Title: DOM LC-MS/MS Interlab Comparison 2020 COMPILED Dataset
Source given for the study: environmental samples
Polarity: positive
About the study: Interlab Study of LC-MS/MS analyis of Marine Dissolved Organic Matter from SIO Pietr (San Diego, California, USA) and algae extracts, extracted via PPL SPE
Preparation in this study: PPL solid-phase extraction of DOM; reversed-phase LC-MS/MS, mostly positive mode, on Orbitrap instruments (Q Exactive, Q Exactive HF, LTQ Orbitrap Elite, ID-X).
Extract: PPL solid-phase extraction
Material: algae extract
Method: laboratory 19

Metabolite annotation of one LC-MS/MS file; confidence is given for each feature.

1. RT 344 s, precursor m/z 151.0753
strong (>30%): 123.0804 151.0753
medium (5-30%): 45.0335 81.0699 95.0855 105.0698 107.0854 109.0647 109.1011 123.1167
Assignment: Ion formula C9H11O2+; adduct and structure open. Estimated probability 1.00.
Peak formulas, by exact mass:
45.0335: C2H5O+
81.0699: C6H9+ (C3H2O2 lost)
95.0855: C7H11+ (C2O2 lost)
105.0698: C8H9+ (CH2O2 lost)
107.0854: C8H11+ (CO2 lost)
109.0647: C7H9O+ (C2H2O lost)
151.0753: C9H11O2+ (precursor)

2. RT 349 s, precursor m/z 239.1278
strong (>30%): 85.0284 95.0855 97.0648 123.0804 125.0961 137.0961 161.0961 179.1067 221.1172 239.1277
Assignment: Ion C13H19O4+, likely [M+H]+ of C13H18O4; structure open. Estimated probability 0.95.
Peak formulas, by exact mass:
85.0284: C4H5O2+
95.0855: C7H11+
97.0648: C6H9O+
161.0961: C11H13O+ (C2H6O3 lost)
179.1067: C11H15O2+ (C2H4O2 lost)
221.1172: C13H17O3+ (H2O lost)
239.1277: C13H19O4+ (precursor)

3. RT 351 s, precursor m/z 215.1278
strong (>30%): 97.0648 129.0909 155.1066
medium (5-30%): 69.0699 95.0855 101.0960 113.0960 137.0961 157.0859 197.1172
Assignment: Ion formula C11H19O4+; adduct and structure open. Estimated probability 0.99.
Peak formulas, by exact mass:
69.0699: C5H9+
95.0855: C7H11+
97.0648: C6H9O+
101.0960: C6H13O+
113.0960: C7H13O+
129.0909: C7H13O2+ (C4H6O2 lost)
155.1066: C9H15O2+ (C2H4O2 lost)
157.0859: C8H13O3+ (C3H6O lost)
197.1172: C11H17O3+ (H2O lost)

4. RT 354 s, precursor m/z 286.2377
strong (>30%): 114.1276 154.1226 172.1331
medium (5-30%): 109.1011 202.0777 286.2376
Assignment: Ion C16H32NO3+, likely [M+H]+ of C16H31NO3; structure open. Estimated probability 0.72.
Peak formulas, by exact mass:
109.1011: C8H13+
114.1276: C7H16N+
154.1226: C9H16NO+
172.1331: C9H18NO2+
286.2376: C16H32NO3+ (precursor)

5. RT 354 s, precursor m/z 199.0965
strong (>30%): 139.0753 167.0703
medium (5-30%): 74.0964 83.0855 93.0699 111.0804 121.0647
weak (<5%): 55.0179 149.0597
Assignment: Ion C10H15O4+, likely [M+H]+ of C10H14O4; structure open. Estimated probability 0.89.
Peak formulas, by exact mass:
55.0179: C3H3O+
83.0855: C6H11+
93.0699: C7H9+
111.0804: C7H11O+ (C3H4O3 lost)
121.0647: C8H9O+ (C2H6O3 lost)
139.0753: C8H11O2+ (C2H4O2 lost)
149.0597: C9H9O2+ (CH6O2 lost)
167.0703: C9H11O3+ (CH4O lost)

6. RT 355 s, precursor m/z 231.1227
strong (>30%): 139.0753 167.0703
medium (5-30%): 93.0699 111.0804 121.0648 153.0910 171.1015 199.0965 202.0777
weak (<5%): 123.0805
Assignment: Ion C11H19O5+, likely [M+H]+ of C11H18O5; structure open. Estimated probability 0.96.
Candidates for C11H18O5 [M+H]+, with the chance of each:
dimethyl 4-oxononanedioate, COC(=O)CCCCC(=O)CCC(=O)OC (18%)
something else (82%)
Peak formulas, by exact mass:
93.0699: C7H9+
111.0804: C7H11O+
121.0648: C8H9O+
139.0753: C8H11O2+ (C3H8O3 lost)
153.0910: C9H13O2+ (C2H6O3 lost)
167.0703: C9H11O3+ (C2H8O2 lost)
171.1015: C9H15O3+ (C2H4O2 lost)
199.0965: C10H15O4+ (CH4O lost)

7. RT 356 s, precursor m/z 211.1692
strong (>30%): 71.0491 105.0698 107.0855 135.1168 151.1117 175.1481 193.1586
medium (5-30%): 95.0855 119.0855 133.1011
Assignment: Ion C13H23O2+, likely [M+H]+ of C13H22O2; structure open. Estimated probability 0.89.
Candidates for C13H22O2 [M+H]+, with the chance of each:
CC(=O)CCC=C(C)CCC(=O)C(C)C (in silico) (9%)
C=C1CCC(O)C(C)(C)C1CCC(C)=O (7%)
4-(4-hydroxy-2,6,6-trimethylcyclohexen-1-yl)butan-2-one, CC(=O)CCC1=C(C)CC(O)CC1(C)C (4%)
something else (80%)
Peak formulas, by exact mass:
71.0491: C4H7O+
95.0855: C7H11+
105.0698: C8H9+
107.0855: C8H11+
133.1011: C10H13+ (C3H10O2 lost)
135.1168: C10H15+ (C3H8O2 lost)
151.1117: C10H15O+ (C3H8O lost)
175.1481: C13H19+ (2 H2O lost)
193.1586: C13H21O+ (H2O lost)

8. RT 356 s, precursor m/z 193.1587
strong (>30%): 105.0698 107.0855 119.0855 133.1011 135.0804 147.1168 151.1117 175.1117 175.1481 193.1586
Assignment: Ion formula C13H21O+; adduct and structure open. Estimated probability 1.00. Possibly an in-source product of 7.
Peak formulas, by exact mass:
105.0698: C8H9+ (C5H12O lost)
107.0855: C8H11+ (C5H10O lost)
119.0855: C9H11+ (C4H10O lost)
133.1011: C10H13+ (C3H8O lost)
135.0804: C9H11O+ (C4H10 lost)
147.1168: C11H15+ (C2H6O lost)
151.1117: C10H15O+ (C3H6 lost)
175.1481: C13H19+ (H2O lost)
193.1586: C13H21O+ (precursor)

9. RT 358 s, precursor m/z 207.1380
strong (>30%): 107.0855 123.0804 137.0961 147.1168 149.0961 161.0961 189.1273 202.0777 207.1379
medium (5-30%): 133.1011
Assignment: Ion formula C13H19O2+; adduct and structure open. Estimated probability 0.99.
Peak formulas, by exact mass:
107.0855: C8H11+
133.1011: C10H13+ (C3H6O2 lost)
147.1168: C11H15+ (C2H4O2 lost)
149.0961: C10H13O+ (C3H6O lost)
161.0961: C11H13O+ (C2H6O lost)
189.1273: C13H17O+ (H2O lost)
207.1379: C13H19O2+ (precursor)

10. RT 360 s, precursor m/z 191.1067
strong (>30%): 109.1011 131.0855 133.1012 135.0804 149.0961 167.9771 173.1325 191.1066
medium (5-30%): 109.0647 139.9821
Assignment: Ion formula C12H15O2+; adduct and structure open. Estimated probability 1.00.
Peak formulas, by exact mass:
109.0647: C7H9O+ (C5H6O lost)
109.1011: C8H13+ (C4H2O2 lost)
131.0855: C10H11+ (C2H4O2 lost)
133.1012: C10H13+ (C2H2O2 lost)
135.0804: C9H11O+ (C3H4O lost)
149.0961: C10H13O+ (C2H2O lost)
191.1066: C12H15O2+ (precursor)

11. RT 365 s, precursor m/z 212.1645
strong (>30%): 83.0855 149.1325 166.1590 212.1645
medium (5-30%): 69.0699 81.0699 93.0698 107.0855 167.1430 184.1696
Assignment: Level 3: related to the [M+H-H2O]+ ion of Dodecanedioic acid, O=C(O)CCCCCCCCCCC(=O)O, with +HN -O (-0.9840 Da). Ion formula C12H22NO2+. The scaffold is a hypothesis.
Peak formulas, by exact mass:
69.0699: C5H9+
81.0699: C6H9+
83.0855: C6H11+
93.0698: C7H9+
107.0855: C8H11+
149.1325: C11H17+ (CH5NO2 lost)
166.1590: C11H20N+ (CH2O2 lost)
167.1430: C11H19O+ (CH3NO lost)
212.1645: C12H22NO2+ (precursor)

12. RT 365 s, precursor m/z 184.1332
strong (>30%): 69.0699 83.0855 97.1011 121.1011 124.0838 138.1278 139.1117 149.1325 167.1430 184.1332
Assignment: Ion formula C10H18NO2+; adduct and structure open. Estimated probability 0.99.
Peak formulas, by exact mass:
69.0699: C5H9+
83.0855: C6H11+
97.1011: C7H13+ (C3H5NO2 lost)
138.1278: C9H16N+ (CH2O2 lost)
139.1117: C9H15O+ (CH3NO lost)
184.1332: C10H18NO2+ (precursor)
